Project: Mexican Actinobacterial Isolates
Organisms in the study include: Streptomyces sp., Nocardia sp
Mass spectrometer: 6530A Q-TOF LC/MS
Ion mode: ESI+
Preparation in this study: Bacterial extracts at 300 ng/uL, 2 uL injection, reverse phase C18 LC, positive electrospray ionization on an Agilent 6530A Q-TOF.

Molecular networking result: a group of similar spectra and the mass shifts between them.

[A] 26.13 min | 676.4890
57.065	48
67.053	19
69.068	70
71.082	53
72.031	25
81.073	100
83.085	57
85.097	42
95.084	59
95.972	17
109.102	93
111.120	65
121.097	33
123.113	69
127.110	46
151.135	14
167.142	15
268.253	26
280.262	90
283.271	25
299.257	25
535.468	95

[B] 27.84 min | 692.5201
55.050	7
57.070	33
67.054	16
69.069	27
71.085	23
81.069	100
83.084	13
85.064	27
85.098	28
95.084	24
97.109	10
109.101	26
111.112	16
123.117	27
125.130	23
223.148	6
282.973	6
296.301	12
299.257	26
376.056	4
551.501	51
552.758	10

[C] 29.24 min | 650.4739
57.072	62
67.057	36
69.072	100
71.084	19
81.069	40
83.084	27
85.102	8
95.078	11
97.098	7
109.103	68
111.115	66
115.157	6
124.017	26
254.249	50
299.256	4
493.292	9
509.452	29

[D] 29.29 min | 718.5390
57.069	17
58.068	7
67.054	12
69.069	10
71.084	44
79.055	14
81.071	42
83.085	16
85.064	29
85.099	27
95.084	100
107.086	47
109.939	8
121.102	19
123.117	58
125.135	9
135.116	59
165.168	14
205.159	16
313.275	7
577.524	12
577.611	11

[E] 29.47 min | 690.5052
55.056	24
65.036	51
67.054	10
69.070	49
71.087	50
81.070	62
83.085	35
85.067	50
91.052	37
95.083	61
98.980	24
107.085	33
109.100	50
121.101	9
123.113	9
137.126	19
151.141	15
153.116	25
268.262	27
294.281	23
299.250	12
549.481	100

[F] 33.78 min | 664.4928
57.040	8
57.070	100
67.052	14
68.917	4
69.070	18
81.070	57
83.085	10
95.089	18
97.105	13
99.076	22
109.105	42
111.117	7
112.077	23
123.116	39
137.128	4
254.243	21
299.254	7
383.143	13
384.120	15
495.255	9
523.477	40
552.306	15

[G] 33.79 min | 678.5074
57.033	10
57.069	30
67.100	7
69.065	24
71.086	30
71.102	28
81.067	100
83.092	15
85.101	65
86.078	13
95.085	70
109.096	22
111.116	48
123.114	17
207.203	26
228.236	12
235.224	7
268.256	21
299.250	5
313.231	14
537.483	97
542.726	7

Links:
B = E +H2 (2.015)
D = B +C2H2 (26.019)
B = C +C3H6 (42.046)
B = F +C2H4 (28.027)
B = G +CH2 (14.013)
A = C +C2H2 (26.015)

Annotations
E: PE 32:1, C37H72NO8P, [M+H]+; phosphatidylethanolamine by its class-specific fragments.
B: Lipid: PE 32:0 (C37H74NO8P, [M+H]+). Sum composition; the individual chains are not resolved.
D: Composition C39H77NO8P+; not identified further.
C: C34H69NO8P+; most likely C34H68NO8P as [M+H]+. No structure assigned. Class: Glycerophospholipids.
F: Level 3: PE 30:0 | C35H70NO8P | [M+H]+. Only the total of carbons and double bonds is known.
G: PE 31:0, C36H72NO8P, [M+H]+; phosphatidylethanolamine by its class-specific fragments.
A: Level 3: PE 31:1 | C36H70NO8P | [M+H]+. Sum composition; the individual chains are not resolved.
